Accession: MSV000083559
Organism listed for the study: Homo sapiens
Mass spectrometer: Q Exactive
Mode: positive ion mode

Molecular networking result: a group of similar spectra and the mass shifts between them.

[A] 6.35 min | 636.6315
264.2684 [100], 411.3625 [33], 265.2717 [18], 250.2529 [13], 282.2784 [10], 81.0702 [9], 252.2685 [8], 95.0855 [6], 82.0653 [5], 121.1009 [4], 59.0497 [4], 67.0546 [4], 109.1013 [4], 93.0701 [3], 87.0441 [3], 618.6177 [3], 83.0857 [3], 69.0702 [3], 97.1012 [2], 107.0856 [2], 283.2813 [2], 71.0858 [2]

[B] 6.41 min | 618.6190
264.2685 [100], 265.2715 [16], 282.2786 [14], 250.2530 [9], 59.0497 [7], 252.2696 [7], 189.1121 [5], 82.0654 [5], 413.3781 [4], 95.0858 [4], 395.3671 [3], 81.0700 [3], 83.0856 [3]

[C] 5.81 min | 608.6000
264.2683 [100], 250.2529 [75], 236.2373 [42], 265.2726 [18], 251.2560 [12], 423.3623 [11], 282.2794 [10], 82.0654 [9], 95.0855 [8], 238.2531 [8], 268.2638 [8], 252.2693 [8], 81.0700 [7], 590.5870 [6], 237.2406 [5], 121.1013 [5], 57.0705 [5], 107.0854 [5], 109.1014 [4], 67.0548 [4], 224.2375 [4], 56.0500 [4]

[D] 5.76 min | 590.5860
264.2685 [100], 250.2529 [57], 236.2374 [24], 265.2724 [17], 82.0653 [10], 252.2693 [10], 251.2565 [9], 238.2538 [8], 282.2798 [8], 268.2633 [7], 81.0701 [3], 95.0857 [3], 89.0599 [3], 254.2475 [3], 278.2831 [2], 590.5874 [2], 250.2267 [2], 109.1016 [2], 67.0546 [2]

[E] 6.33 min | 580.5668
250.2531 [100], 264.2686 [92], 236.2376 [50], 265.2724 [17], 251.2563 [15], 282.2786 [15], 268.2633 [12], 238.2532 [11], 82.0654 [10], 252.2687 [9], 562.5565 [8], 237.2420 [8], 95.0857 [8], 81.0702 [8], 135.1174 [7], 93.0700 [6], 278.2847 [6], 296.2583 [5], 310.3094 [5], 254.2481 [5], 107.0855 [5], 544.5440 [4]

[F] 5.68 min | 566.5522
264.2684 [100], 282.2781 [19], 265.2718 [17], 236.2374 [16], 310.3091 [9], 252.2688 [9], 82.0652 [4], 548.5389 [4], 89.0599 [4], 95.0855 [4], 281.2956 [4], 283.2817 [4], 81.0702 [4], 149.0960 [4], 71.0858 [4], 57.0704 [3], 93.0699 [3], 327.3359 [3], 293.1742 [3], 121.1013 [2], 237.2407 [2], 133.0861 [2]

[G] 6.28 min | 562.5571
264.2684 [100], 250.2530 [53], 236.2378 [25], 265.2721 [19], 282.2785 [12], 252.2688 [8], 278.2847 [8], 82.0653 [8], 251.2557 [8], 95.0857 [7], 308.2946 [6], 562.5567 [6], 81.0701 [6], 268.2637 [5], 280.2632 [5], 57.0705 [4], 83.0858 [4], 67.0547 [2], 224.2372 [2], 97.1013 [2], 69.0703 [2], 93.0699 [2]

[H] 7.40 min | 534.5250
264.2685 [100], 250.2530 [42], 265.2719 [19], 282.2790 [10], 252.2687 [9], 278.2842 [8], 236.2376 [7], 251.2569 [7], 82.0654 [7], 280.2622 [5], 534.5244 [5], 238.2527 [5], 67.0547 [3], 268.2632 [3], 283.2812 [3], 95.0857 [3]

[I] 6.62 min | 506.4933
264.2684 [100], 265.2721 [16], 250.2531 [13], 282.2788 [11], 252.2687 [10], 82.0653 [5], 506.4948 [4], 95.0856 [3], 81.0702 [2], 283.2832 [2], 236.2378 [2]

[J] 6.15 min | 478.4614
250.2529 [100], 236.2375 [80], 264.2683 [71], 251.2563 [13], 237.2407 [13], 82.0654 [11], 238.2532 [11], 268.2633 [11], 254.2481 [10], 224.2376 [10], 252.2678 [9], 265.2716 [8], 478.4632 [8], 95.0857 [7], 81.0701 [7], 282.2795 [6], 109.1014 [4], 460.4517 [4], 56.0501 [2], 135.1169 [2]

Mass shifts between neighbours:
J to C: +130.1385, +C8H18O
D to C: +18.0140, +H2O
E to C: +28.0331, +C2H4
G to C: +46.0428, +C2H6O
H to D: +56.0610, +C4H8
I to H: +28.0317, +C2H4
I to B: +112.1256, +C8H16
I to A: +130.1382, +C8H18O
I to F: +60.0589, +C3H8O

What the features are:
C: Fragments are those of a ceramide. Mass fits Cer 39:1;O2, C39H77NO3, as [M+H]+.
J: Assigned ions: 250.2529 C17H32N+, 236.2375 C16H30N+. Level 3: Cer 31:1;O2 | C31H61NO3 | [M+H-H2O]+.
D: Lipid: Cer 39:1;O2 (C39H77NO3, [M+H-H2O]+).
E: Peaks explained: 264.2686 C18H34N+, 250.2531 C17H32N+. ceramide; Cer 37:1;O2; C37H73NO3; [M+H]+. Sum composition; the individual chains are not resolved.
G: Fragments: 282.2785 C18H36NO+, 278.2847 C19H36N+, 264.2684 C18H34N+, 252.2688 C17H34N+, 250.2530 C17H32N+, 236.2378 C16H30N+. ceramide; Cer 37:1;O2; C37H73NO3; [M+H-H2O]+. Sum composition; the individual chains are not resolved.
H: [M+H-H2O]+ of Cer 35:1;O2, C35H69NO3 (rule-based lipid annotation).
I: [M+H-H2O]+ of Cer 18:1;O2/15:0, C33H65NO3 (rule-based lipid annotation). Double-bond positions are not determined.
B: Main product ions: 282.2786 C18H36NO+, 264.2685 C18H34N+, 252.2696 C17H34N+, 250.2530 C17H32N+, 82.0654 C5H8N+, 59.0497 C3H7O+. Lipid: Cer 18:1;O2/23:0 (C41H81NO3, [M+H-H2O]+). Double-bond positions are not determined.
A: Level 3: Cer 18:1;O2/23:0 | C41H81NO3 | [M+H]+.
F: ceramide; Cer 18:1;O2/18:0; C36H71NO3; [M+H]+.
